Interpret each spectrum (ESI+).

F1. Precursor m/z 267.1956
**low, below 8%** 109.1016 [C8H13+], 222.1934
**mid, 8-33%** 69.0703 [C5H9+], 81.0706 [C6H9+], 95.0855 [C7H11+], 105.0336 [C7H5O+], 121.1019 [C9H13+], 123.0808 [C8H11O+], 135.1172 [C10H15+], 137.0583, 137.0966 [C9H13O+], 151.1121 [C10H15O+], 163.0763, 203.1801 [C15H23+], 209.0793, 213.1646 [C16H21+]
**high, above 33% of base peak** 221.1904 [C15H25O+], 249.1854 [C16H25O2+]
ID: C16H27O3+; most likely C16H26O3 as [M+H]+. No structure assigned. Observed at 4.8 min.

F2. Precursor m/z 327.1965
**mid, 8-33%** 85.9791, 179.8677, 305.8991
**high, above 33% of base peak** 123.0420 [C5H8NaO2+], 125.0601 [C7H9O2+], 137.0577 [C6H10NaO2+], 197.0783, 263.1974, 304.6780, 327.1954 [C16H32NaO3S+ precursor]
ID: C16H32NaO3S+; most likely C16H32O3S as [M+Na]+. No structure assigned. This ion alone may not settle the call. Observed at 6.2 min.

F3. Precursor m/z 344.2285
**low, below 8%** 87.0442, 90.0631, 164.0789, 327.2036
**mid, 8-33%** 105.0337 [C7H5O+], 163.0756 [C10H11O2+], 177.1128 [C8H17O4+]
**high, above 33% of base peak** 89.0599 [C4H9O2+], 133.0864 [C6H13O3+]
ID: Best structure, with high confidence: heptaethylene glycol, OCCOCCOCCOCCOCCOCCOCCO (C14H30O8, [M+NH4]+). Class: Organooxygen compounds. Observed at 2.2 min.
Ranked candidates for C14H30O8 [M+NH4]+: 0.94 heptaethylene glycol, OCCOCCOCCOCCOCCOCCOCCO | 0.06 other

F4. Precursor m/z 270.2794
**low, below 8%** 97.0651 [C6H9O+], 108.0056, 111.0804 [C7H11O+], 113.0596, 123.0806, 197.0795, 202.2104, 209.0032
**mid, 8-33%** 57.0705 [C4H9+], 71.0859 [C5H11+], 184.8893
**high, above 33% of base peak** 158.1543 [C9H20NO+], 270.2793 [C17H36NO+ precursor]
ID: C17H36NO+; most likely C17H35NO as [M+H]+. No structure assigned. Observed at 7.1 min.
Ranked candidates for C17H35NO [M+H]+: 0.28 N,N-bis(2-ethylhexyl)formamide, CCCCC(CC)CN(C=O)CC(CC)CCCC | 0.06 N,N-dioctylformamide, CCCCCCCCN(C=O)CCCCCCCC | 0.04 N-octylnonanamide, CCCCCCCCNC(=O)CCCCCCCC | 0.62 other

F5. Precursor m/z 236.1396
**low, below 8%** 70.0656 [C4H8N+], 83.9661, 97.0650 [C6H9O+], 105.0338 [C7H5O+], 111.0908, 148.0338, 153.0505, 163.1362, 167.1199, 219.1140 [C12H15N2O2+]
**mid, 8-33%** 87.0443 [C4H7O2+], 139.0870 [C7H11N2O+], 190.0983 [C10H12N3O+]
**high, above 33% of base peak** 236.1400 [C12H18N3O2+ precursor]
ID: C12H18N3O2+; most likely C12H17N3O2 as [M+H]+. No structure assigned. Observed at 2.0 min.

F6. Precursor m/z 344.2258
**low, below 8%** 54.0343, 77.0058 [C2H5OS+], 85.0364, 89.0600, 98.9590, 104.0169 [C3H6NOS+], 123.0113 [C3H7O3S+], 151.9922
**mid, 8-33%** 85.1013 [C6H13+], 105.0337 [C7H5O+], 158.0275 [C6H8NO2S+], 163.0757 [C10H11O2+], 164.0794
**high, above 33% of base peak** 55.0184 [C3H3O+], 57.0704 [C4H9+], 71.0859 [C5H11+], 73.0288 [C3H5O2+], 105.0007 [C3H5O2S+]
ID: C18H34NO3S+; most likely C18H33NO3S as [M+H]+. No structure assigned. Observed at 6.3 min.
Ranked candidates for C18H33NO3S [M+H]+: 0.15 CCCCCCCCCCCCOC(=O)CCS(=O)CCC#N (in silico) | 0.85 other

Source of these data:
Sample origin: Homo sapiens
Mass spectrometer: Q Exactive
Study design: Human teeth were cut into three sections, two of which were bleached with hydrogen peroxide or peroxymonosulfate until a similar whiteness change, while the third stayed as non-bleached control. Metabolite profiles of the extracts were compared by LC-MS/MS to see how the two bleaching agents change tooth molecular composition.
Material: tooth crown (enamel and dentin)
Method: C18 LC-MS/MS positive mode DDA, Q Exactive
Treatment: no bleaching (control)
Project: phase 3 300 human teeth samples
Tags: teeth, Specialized metabolites, Bleaching
Accession: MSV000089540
